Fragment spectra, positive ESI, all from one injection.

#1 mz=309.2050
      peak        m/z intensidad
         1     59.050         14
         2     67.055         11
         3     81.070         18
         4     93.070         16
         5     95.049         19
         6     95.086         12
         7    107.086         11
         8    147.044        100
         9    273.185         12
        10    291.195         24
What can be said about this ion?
Composition C18H29O4+; not identified further. Retention time: 173 s.
Assigned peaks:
59.050 = C3H7O+
67.055 = C5H7+
81.070 = C6H9+
93.070 = C7H9+
95.049 = C6H7O+
95.086 = C7H11+
107.086 = C8H11+
147.044 = C9H7O2+
273.185 = C18H25O2+ (loss of 2 H2O)
291.195 = C18H27O3+ (loss of H2O)

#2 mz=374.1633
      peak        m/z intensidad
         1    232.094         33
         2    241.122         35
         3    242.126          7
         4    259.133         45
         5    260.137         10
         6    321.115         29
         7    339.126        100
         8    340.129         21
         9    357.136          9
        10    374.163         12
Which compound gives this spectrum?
Ion C17H28NO6S+, likely [M+NH4]+ of C17H24O6S; structure open. Retention time: 175 s.
Assigned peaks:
241.122 = C16H17O2+
259.133 = C16H19O3+
321.115 = C17H21O4S+ (loss of 2 H2O + NH3)
339.126 = C17H23O5S+ (loss of H2O + NH3)
357.136 = C17H25O6S+ (loss of NH3)
374.163 = C17H28NO6S+ precursor

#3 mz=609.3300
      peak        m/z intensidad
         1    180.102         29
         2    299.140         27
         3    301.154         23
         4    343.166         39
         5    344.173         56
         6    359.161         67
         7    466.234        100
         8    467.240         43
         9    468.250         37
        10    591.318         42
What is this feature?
Ion C33H45N4O7+, likely [M+H]+ of C33H44N4O7; structure open. Likely class: Tetrapyrroles and derivatives. Retention time: 183 s.
Assigned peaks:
180.102 = C10H14NO2+
299.140 = C17H19N2O3+
301.154 = C17H21N2O3+
343.166 = C19H23N2O4+
344.173 = C19H24N2O4+•
359.161 = C19H23N2O5+
466.234 = C26H32N3O5+
468.250 = C26H34N3O5+
591.318 = C33H43N4O6+ (loss of H2O)

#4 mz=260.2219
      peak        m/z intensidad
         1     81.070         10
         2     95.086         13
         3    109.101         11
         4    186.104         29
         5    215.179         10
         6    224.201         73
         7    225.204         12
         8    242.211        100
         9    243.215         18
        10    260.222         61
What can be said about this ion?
Ion C14H30NO3+, likely [M+H]+ of C14H29NO3; structure open. Likely class: Fatty Acyls. Retention time: 179 s.
Assigned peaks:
81.070 = C6H9+
95.086 = C7H11+
109.101 = C8H13+
224.201 = C14H26NO+ (loss of 2 H2O)
242.211 = C14H28NO2+ (loss of H2O)
260.222 = C14H30NO3+ precursor

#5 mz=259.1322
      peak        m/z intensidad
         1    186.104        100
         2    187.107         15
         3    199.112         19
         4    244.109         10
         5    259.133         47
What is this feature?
Composition C16H19O3+; not identified further. Retention time: 176 s.
Assigned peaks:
186.104 = C13H14O+•
199.112 = C14H15O+ (loss of C2H4O2)
244.109 = C15H16O3+•
259.133 = C16H19O3+ precursor

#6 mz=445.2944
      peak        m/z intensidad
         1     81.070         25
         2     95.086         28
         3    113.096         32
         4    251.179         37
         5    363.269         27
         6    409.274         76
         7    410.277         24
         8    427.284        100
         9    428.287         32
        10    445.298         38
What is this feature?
Composition C27H41O5+; not identified further. Retention time: 174 s.
Assigned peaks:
81.070 = C6H9+
95.086 = C7H11+
113.096 = C7H13O+
251.179 = C19H23+
363.269 = C26H35O+ (loss of CH6O4)
409.274 = C27H37O3+ (loss of 2 H2O)
427.284 = C27H39O4+ (loss of H2O)
445.298 = C27H41O5+ precursor

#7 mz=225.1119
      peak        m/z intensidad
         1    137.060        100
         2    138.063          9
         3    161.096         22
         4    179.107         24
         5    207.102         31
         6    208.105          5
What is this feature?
Ion C12H17O4+, likely [M+H]+ of C12H16O4; structure open. Retention time: 168 s.
Assigned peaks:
137.060 = C8H9O2+ (loss of C4H8O2)
161.096 = C11H13O+ (loss of CH2O2 + H2O)
179.107 = C11H15O2+ (loss of CH2O2)
207.102 = C12H15O3+ (loss of H2O)

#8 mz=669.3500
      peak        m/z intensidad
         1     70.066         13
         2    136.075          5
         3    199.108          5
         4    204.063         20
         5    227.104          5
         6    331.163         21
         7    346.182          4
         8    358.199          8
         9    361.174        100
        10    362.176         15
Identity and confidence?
No annotation. Retention time: 169 s.

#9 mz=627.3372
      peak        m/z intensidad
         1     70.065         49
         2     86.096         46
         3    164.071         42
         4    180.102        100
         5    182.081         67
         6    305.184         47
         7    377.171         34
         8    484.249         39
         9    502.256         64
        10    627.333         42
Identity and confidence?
Ion C33H47N4O8+, likely [M+H]+ of C33H46N4O8; structure open. Likely class: Tetrapyrroles and derivatives. Retention time: 174 s.
Assigned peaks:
70.065 = C4H8N+
86.096 = C5H12N+
164.071 = C9H10NO2+
180.102 = C10H14NO2+
182.081 = C9H12NO3+
305.184 = C17H25N2O3+
377.171 = C19H25N2O6+
484.249 = C31H34NO4+
627.333 = C33H47N4O8+ precursor

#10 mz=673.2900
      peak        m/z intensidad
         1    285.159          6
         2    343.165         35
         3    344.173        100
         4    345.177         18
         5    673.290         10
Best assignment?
No confident match or formula. Retention time: 169 s.

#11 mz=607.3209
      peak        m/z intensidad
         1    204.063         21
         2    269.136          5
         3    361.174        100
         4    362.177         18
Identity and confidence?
Unknown. Retention time: 169 s.

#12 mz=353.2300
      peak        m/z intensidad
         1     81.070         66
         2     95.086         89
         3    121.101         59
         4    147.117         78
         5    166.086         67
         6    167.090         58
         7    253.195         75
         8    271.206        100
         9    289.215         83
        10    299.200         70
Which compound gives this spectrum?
Ion C20H33O5+, likely [M+H]+ of C20H32O5; structure open. Retention time: 178 s.
Assigned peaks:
81.070 = C6H9+
95.086 = C7H11+
147.117 = C11H15+
253.195 = C19H25+
271.206 = C19H27O+ (loss of CH6O4)
289.215 = C19H29O2+ (loss of CH2O2 + H2O)
299.200 = C20H27O2+ (loss of 3 H2O)

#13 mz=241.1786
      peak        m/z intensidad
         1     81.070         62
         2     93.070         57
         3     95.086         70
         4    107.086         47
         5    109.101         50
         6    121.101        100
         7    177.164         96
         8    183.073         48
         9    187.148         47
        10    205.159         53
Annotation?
Composition C14H25O3+; not identified further. Retention time: 182 s.
Assigned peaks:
81.070 = C6H9+
93.070 = C7H9+
95.086 = C7H11+
107.086 = C8H11+
109.101 = C8H13+
177.164 = C13H21+ (loss of CH2O2 + H2O)
187.148 = C14H19+ (loss of 3 H2O)
205.159 = C14H21O+ (loss of 2 H2O)

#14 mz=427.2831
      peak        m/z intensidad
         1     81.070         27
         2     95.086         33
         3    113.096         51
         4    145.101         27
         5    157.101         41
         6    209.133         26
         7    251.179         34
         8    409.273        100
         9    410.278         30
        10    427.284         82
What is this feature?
Composition C27H39O4+; not identified further. Likely class: Steroids and steroid derivatives. Retention time: 174 s.
Assigned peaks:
81.070 = C6H9+
95.086 = C7H11+
113.096 = C7H13O+
145.101 = C11H13+
157.101 = C12H13+
209.133 = C16H17+
251.179 = C19H23+
409.273 = C27H37O3+ (loss of H2O)
427.284 = C27H39O4+ precursor

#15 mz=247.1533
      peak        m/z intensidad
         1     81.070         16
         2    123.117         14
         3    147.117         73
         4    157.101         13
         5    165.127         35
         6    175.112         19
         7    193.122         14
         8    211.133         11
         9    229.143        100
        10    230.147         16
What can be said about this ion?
Ion C12H23O5+, likely [M+H]+ of C12H22O5; structure open. Retention time: 169 s.
Chance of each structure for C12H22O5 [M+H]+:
3-hydroxydodecanedioic acid, O=C(O)CCCCCCCCC(O)CC(=O)O: 43%
6-hydroxydodecanedioic acid, O=C(O)CCCCCC(O)CCCCC(=O)O: 8%
5-hydroxydodecanedioic acid, O=C(O)CCCCCCC(O)CCCC(=O)O: 5%
something else: 44%
Assigned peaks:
81.070 = C6H9+
123.117 = C9H15+
147.117 = C11H15+
157.101 = C12H13+ (loss of H10O5)
165.127 = C11H17O+ (loss of CH6O4)
175.112 = C12H15O+ (loss of H8O4)
193.122 = C12H17O2+ (loss of 3 H2O)
211.133 = C12H19O3+ (loss of 2 H2O)
229.143 = C12H21O4+ (loss of H2O)

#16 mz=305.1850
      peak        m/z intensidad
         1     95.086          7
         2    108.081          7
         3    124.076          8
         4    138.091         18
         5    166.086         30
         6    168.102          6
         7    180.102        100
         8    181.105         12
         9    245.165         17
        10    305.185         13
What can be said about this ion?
Composition C17H25N2O3+; not identified further. Retention time: 173 s.
Assigned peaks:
95.086 = C7H11+
108.081 = C7H10N+
124.076 = C7H10NO+
138.091 = C8H12NO+
166.086 = C9H12NO2+
168.102 = C9H14NO2+
180.102 = C10H14NO2+
245.165 = C15H21N2O+ (loss of C2H4O2)
305.185 = C17H25N2O3+ precursor

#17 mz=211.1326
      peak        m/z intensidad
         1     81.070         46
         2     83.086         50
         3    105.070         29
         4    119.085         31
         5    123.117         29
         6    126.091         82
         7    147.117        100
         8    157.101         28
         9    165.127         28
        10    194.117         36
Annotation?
Composition C12H19O3+; not identified further. May be an in-source fragment. Retention time: 169 s.
Assigned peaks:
81.070 = C6H9+
83.086 = C6H11+
105.070 = C8H9+
119.085 = C9H11+ (loss of C3H8O3)
123.117 = C9H15+ (loss of C3H4O3)
147.117 = C11H15+ (loss of CH2O2 + H2O)
157.101 = C12H13+ (loss of 3 H2O)
165.127 = C11H17O+ (loss of CH2O2)

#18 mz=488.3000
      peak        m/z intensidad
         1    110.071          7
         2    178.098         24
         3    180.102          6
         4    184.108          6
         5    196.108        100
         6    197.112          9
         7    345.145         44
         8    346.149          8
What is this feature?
Not annotated. Retention time: 186 s.

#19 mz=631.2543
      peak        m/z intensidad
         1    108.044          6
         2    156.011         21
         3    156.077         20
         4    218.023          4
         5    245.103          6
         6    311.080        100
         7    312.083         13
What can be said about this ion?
Unknown. Retention time: 186 s.

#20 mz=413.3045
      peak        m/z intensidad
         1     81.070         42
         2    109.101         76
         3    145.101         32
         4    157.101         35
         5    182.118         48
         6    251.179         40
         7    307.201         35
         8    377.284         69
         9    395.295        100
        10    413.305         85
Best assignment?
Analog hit: 5beta-Bufol | CC(CCCC(C)(O)CO)C1CCC2C3C(O)CC4CC(O)CCC4(C)C3CC(O)C12C | [M+H-2H2O]+ | delta -4.0313 | -H4. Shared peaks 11, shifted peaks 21. That gives C27H41O3+. The scaffold is a hypothesis. Retention time: 170 s.
Assigned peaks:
109.101 = C8H13+
145.101 = C11H13+
157.101 = C12H13+
251.179 = C19H23+
377.284 = C27H37O+ (loss of 2 H2O)
395.295 = C27H39O2+ (loss of H2O)
413.305 = C27H41O3+ precursor

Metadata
Sample origin: Rattus norvegicus
Instrument: Q Exactive
Preparation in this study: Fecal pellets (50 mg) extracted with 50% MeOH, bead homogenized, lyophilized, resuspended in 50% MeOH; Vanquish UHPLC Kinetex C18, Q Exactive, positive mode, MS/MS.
Sample: material: feces
Title: ONR RatStudy
Tags: Sleep Deprivation
